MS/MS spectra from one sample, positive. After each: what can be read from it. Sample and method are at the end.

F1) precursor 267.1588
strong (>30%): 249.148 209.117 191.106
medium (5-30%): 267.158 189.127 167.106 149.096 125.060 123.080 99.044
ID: Composition C15H23O4+; not identified further. Observed at 3.1 min.
Annotated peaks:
  267.158: precursor
  249.148: C15H21O3+ (loss of H2O)
  209.117: C12H17O3+ (loss of C3H6O)
  191.106: C12H15O2+ (loss of C3H8O2)
  189.127: C13H17O+ (loss of C2H6O3)
  167.106: C10H15O2+ (loss of C5H8O2)
  149.096: C10H13O+ (loss of C5H10O3)
  125.060: C7H9O2+ (loss of C8H14O2)
  123.080: C8H11O+ (loss of C7H12O3)
  99.044: C5H7O2+ (loss of C10H16O2)

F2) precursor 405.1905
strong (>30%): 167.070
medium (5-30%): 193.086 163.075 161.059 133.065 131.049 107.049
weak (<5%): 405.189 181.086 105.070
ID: Composition C22H29O7+; not identified further. Observed at 3.1 min.
Annotated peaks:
  405.189: precursor
  193.086: C11H13O3+
  181.086: C10H13O3+
  167.070: C9H11O3+
  163.075: C10H11O2+
  161.059: C10H9O2+
  133.065: C9H9O+
  131.049: C9H7O+
  107.049: C7H7O+

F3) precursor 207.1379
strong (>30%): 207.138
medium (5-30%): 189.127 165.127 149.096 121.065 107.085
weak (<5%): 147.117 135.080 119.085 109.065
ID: Composition C13H19O2+; not identified further. Observed at 3.1 min.
Annotated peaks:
  207.138: precursor
  189.127: C13H17O+ (loss of H2O)
  165.127: C11H17O+ (loss of C2H2O)
  149.096: C10H13O+ (loss of C3H6O)
  147.117: C11H15+ (loss of C2H4O2)
  135.080: C9H11O+ (loss of C4H8O)
  121.065: C8H9O+ (loss of C5H10O)
  119.085: C9H11+ (loss of C4H8O2)
  109.065: C7H9O+ (loss of C6H10O)
  107.085: C8H11+ (loss of C5H8O2)

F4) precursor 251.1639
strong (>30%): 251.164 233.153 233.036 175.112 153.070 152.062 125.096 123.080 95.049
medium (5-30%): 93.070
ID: Likely formula C15H22O3 ([M+H]+, ion C15H23O3+). Observed at 3.1 min.
Annotated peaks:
  251.164: precursor
  233.153: C15H21O2+ (loss of H2O)
  175.112: C12H15O+ (loss of C3H8O2)
  153.070: C12H9+ (loss of C3H14O3)
  125.096: C8H13O+ (loss of C7H10O2)
  123.080: C8H11O+ (loss of C7H12O2)
  95.049: C6H7O+ (loss of C9H16O2)
  93.070: C7H9+ (loss of C8H14O3)

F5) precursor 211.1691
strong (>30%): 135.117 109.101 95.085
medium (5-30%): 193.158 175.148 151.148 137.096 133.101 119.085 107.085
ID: Composition C13H23O2+; not identified further. Observed at 3.1 min.
Annotated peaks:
  193.158: C13H21O+ (loss of H2O)
  175.148: C13H19+ (loss of 2 H2O)
  151.148: C11H19+ (loss of C2H4O2)
  137.096: C9H13O+ (loss of C4H10O)
  135.117: C10H15+ (loss of C3H8O2)
  133.101: C10H13+ (loss of C3H10O2)
  109.101: C8H13+ (loss of C5H10O2)
  107.085: C8H11+ (loss of C5H12O2)
  95.085: C7H11+ (loss of C6H12O2)

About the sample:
Source given for the study: Homo sapiens
Acquired on: Q Exactive
Material: surface swab
Setting: house
Extract: ethanol
Data set: Homechem LCMS data
Keywords: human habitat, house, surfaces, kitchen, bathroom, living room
